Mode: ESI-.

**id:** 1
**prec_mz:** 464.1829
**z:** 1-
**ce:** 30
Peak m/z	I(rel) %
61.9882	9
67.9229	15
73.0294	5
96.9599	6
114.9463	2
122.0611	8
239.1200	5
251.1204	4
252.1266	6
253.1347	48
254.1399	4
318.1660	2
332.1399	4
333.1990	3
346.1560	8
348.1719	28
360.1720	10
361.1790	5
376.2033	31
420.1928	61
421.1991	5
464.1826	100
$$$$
The ion is C25H26N3O6-. Likely class: Tetrapyrroles and derivatives. Confidence 0.99. It comes off at 683 s.
Annotated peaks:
464.1826 = precursor
420.1928 = C24H26N3O4- (loss of CO2)
376.2033 = C23H26N3O2- (loss of C2O4)
360.1720 = C22H22N3O2- (loss of C3H4O4)
348.1719 = C21H22N3O2- (loss of C4H4O4)
346.1560 = C21H20N3O2- (loss of C4H6O4)
332.1399 = C20H18N3O2- (loss of C5H8O4)
253.1347 = C16H17N2O-
122.0611 = C7H8NO-
73.0294 = C3H5O2-

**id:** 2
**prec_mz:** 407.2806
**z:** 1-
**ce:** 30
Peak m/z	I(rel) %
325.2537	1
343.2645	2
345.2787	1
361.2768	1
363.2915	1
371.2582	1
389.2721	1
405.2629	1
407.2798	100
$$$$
The ion is C24H39O5-. Likely class: Steroids and steroid derivatives. Confidence 1.00. It comes off at 691 s.
Annotated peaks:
407.2798 = precursor
371.2582 = C24H35O3- (loss of 2 H2O)
345.2787 = C23H37O2- (loss of CH2O3)
343.2645 = C23H35O2- (loss of CH2O2 + H2O)
325.2537 = C23H33O- (loss of CH6O4)

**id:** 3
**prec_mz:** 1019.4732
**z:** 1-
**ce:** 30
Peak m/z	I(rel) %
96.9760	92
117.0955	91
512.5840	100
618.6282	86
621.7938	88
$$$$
No annotation. It comes off at 709 s.

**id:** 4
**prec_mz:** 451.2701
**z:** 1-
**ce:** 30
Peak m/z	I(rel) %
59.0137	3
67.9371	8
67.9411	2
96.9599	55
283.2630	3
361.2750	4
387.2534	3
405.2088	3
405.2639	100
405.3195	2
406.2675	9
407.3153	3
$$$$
The ion is C25H39O7-. Likely class: Steroids and steroid derivatives. Confidence 0.98. It comes off at 722 s.
Annotated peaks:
405.2639 = C24H37O5- (loss of CH2O2)

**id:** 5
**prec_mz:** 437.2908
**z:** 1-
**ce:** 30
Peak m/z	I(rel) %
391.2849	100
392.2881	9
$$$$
The ion is C25H41O6-. Confidence 1.00. It comes off at 730 s.
Annotated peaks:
391.2849 = C24H39O4- (loss of CH2O2)

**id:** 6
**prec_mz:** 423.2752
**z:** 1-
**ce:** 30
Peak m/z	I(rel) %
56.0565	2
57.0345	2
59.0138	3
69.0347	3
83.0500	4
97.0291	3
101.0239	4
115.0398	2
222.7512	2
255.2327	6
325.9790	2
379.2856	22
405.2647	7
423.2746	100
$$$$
The ion is C24H39O6-. Confidence 1.00. It comes off at 741 s.
Annotated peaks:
423.2746 = precursor
405.2647 = C24H37O5- (loss of H2O)
379.2856 = C23H39O4- (loss of CO2)
255.2327 = C16H31O2- (loss of C8H8O4)
115.0398 = C5H7O3-
101.0239 = C4H5O3-
97.0291 = C5H5O2-
83.0500 = C5H7O-
69.0347 = C4H5O-
59.0138 = C2H3O2-
57.0345 = C3H5O-

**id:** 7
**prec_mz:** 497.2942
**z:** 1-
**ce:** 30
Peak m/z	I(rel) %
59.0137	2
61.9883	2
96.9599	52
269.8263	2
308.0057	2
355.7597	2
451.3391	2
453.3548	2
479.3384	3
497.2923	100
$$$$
Ion C27H45O6S-, likely [M-H]- of C27H46O6S; structure open. Likely class: Steroids and steroid derivatives. Confidence 0.96. It comes off at 747 s.
Possible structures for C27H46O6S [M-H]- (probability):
7% CC(C)CCCC(CO)C1CCC2C3CC=C4C(O)C(OS(=O)(=O)O)CCC4(C)C3CCC12C
7% CC(C)CCCC(COS(=O)(=O)O)C1CCC2C3CC=C4C(O)C(O)CCC4(C)C3CCC12C
3% CC(C)C(CCC(C)C1CCC2C3C(O)CC4CC(=O)CCC4(C)C3CCC12C)OS(=O)(=O)O (in silico)
83% something else
Annotated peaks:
497.2923 = precursor
96.9599 = HO4S-

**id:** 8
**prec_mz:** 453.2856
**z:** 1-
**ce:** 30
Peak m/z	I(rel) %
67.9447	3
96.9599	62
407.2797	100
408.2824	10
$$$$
The ion is C25H41O7-. Likely class: Steroids and steroid derivatives. Confidence 0.99. It comes off at 750 s.
Annotated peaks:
407.2797 = C24H39O5- (loss of CH2O2)

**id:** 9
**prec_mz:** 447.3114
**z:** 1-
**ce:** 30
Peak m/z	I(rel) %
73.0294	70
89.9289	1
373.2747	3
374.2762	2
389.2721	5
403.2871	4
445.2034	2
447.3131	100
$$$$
Ion C27H43O5-, likely [M-H]- of C27H44O5; structure open. Likely class: Steroids and steroid derivatives. Confidence 0.98. It comes off at 752 s.
Possible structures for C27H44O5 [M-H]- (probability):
13% CC(CCC(O)C(C)C(=O)O)C1CCC2C3C(O)C=C4CC(O)CCC4(C)C3CCC12C
6% CCC(=O)OC1CCC2(C)C(C1)CC(O)C1C2CCC2(C)C(C(C)CCC(=O)O)CCC12 (in silico)
81% something else
Annotated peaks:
447.3131 = precursor
373.2747 = C24H37O3- (loss of C3H6O2)
73.0294 = C3H5O2-

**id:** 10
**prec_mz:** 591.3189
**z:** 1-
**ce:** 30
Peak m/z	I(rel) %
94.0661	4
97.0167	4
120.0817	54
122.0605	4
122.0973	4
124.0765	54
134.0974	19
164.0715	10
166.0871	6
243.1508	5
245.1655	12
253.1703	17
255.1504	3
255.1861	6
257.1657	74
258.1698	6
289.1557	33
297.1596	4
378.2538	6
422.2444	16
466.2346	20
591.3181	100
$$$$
Ion C33H43N4O6-, likely [M-H]- of C33H44N4O6; structure open. Likely class: Tetrapyrroles and derivatives. Confidence 0.99. It comes off at 755 s.
Possible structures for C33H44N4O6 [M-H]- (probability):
43% Urobilinogen, CCC1=C(C)C(Cc2[nH]c(Cc3[nH]c(CC4NC(=O)C(C)=C4CC)c(C)c3CCC(=O)O)c(CCC(=O)O)c2C)NC1=O
6% CCC1=C(C)C(Cc2[nH]c(Cc3[nH]c(CC4NC(=O)C(CC)=C4C)c(C)c3CCC(=O)O)c(CCC(=O)O)c2C)NC1=O
51% something else
Annotated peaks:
591.3181 = precursor
466.2346 = C26H32N3O5- (loss of C7H11NO)
422.2444 = C25H32N3O3- (loss of C8H11NO3)
378.2538 = C24H32N3O-
297.1596 = C18H21N2O2-
289.1557 = C16H21N2O3-
257.1657 = C16H21N2O-
255.1861 = C17H23N2-
255.1504 = C16H19N2O-
253.1703 = C17H21N2-
245.1655 = C15H21N2O-
243.1508 = C15H19N2O-
166.0871 = C9H12NO2-
164.0715 = C9H10NO2-
134.0974 = C9H12N-
124.0765 = C7H10NO-
122.0973 = C8H12N-
122.0605 = C7H8NO-
120.0817 = C8H10N-
94.0661 = C6H8N-

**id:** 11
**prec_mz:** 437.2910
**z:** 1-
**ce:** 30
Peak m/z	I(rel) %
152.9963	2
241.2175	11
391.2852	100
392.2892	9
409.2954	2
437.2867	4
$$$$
The ion is C25H41O6-. Likely class: Steroids and steroid derivatives. Confidence 1.00. It comes off at 769 s.
Annotated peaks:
437.2867 = precursor
391.2852 = C24H39O4- (loss of CH2O2)
241.2175 = C15H29O2- (loss of C10H12O4)

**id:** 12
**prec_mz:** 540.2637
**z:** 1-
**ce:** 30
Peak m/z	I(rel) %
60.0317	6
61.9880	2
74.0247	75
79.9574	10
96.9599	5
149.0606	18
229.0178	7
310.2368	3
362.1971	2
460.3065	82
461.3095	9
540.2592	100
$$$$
Not annotated. It comes off at 770 s.

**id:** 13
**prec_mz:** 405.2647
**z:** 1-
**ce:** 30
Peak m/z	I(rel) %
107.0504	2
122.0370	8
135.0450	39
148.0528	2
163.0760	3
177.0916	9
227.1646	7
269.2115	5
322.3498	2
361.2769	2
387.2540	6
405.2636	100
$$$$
The ion is C24H37O5-. Confidence 1.00. It comes off at 781 s.
Annotated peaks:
405.2636 = precursor
387.2540 = C24H35O4- (loss of H2O)
269.2115 = C16H29O3- (loss of C8H8O2)
227.1646 = C13H23O3- (loss of C11H14O2)
177.0916 = C11H13O2-
163.0760 = C10H11O2-
135.0450 = C8H7O2-
122.0370 = C7H6O2-•
107.0504 = C7H7O-

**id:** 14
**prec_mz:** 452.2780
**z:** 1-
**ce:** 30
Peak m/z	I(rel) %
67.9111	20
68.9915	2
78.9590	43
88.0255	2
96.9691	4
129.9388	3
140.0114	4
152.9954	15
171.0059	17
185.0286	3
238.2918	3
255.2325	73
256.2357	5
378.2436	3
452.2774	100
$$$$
[M-H]- of LPE 16:0, C21H44NO7P (rule-based lipid annotation). It comes off at 805 s.
Annotated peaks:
452.2774 = precursor
255.2325 = C16H31O2- (loss of C5H12NO5P)
171.0059 = C3H8O6P-
152.9954 = C3H6O5P-
140.0114 = C2H7NO4P-
96.9691 = H2O4P-
78.9590 = O3P-

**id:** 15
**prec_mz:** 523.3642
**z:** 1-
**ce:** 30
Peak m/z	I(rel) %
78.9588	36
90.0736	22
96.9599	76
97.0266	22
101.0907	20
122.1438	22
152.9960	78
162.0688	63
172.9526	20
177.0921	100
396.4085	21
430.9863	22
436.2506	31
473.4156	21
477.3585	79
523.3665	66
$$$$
No annotation. It comes off at 816 s.

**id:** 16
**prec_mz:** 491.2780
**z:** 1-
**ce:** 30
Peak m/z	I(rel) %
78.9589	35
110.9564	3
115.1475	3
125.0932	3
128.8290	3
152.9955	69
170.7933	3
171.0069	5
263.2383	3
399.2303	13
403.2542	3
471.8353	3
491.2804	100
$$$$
Unassigned. It comes off at 862 s.

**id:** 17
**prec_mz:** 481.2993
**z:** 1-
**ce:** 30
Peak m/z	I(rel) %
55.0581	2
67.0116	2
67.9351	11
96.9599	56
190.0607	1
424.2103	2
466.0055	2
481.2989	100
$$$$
Ion C27H45O5S-, likely [M-H]- of C27H46O5S; structure open. Likely class: Steroids and steroid derivatives. Confidence 0.96. It comes off at 900 s.
Possible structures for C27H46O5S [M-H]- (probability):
44% larsucosterol, CC(CCCC(C)(C)O)C1CCC2C3CC=C4CC(OS(=O)(=O)O)CCC4(C)C3CCC12C
8% hydroxycholesterol 3-sulfate, CC(C)C(O)CCC(C)C1CCC2C3CC=C4CC(OS(=O)(=O)O)CCC4(C)C3CCC12C
6% hydroxycholesterol 24-sulfate, CC(C)C(CCC(C)C1CCC2C3CC=C4CC(O)CCC4(C)C3CCC12C)OS(=O)(=O)O
5% 26-hydroxycholesterol 3-sulfate, CC(CO)CCCC(C)C1CCC2C3CC=C4CC(OS(=O)(=O)O)CCC4(C)C3CCC12C
3% CC(C)CCC(O)C(C)C1CCC2C3CC=C4CC(OS(=O)(=O)O)CCC4(C)C3CCC12C
34% something else
Annotated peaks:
481.2989 = precursor
96.9599 = HO4S-

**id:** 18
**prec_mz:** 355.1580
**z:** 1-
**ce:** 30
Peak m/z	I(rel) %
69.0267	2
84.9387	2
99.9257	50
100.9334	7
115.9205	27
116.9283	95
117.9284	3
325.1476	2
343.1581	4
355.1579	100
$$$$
No confident match or formula. It comes off at 915 s.

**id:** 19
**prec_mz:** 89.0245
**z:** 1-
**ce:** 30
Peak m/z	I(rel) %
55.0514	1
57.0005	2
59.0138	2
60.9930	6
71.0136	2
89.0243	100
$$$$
Ion C3H5O3-, likely [M-H]- of C3H6O3; structure open. Confidence 0.86. It comes off at 1167 s.
Possible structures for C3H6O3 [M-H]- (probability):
36% Glyceraldehyde, O=CC(O)CO
11% 2-hydroperoxypropanal, CC(C=O)OO
8% oxetane-2,2-diol, OC1(O)CCO1
45% something else
Annotated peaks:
89.0243 = precursor
71.0136 = C3H3O2- (loss of H2O)
60.9930 = CHO3- (loss of C2H4)
59.0138 = C2H3O2- (loss of CH2O)

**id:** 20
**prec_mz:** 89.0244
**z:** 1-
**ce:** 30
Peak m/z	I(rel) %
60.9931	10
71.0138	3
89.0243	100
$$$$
Ion C3H5O3-, likely [M-H]- of C3H6O3; structure open. Confidence 0.96. It comes off at 1182 s.
Possible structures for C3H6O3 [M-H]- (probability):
16% Lactic acid, CC(O)C(=O)O
7% 3-methyloxirane-2,2-diol, CC1OC1(O)O
4% Dihydroxyacetone, O=C(CO)CO
73% something else
Annotated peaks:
89.0243 = precursor
71.0138 = C3H3O2- (loss of H2O)
60.9931 = CHO3- (loss of C2H4)

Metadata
Mass spectrometer: Thermo Scientific Q Exactive Plus
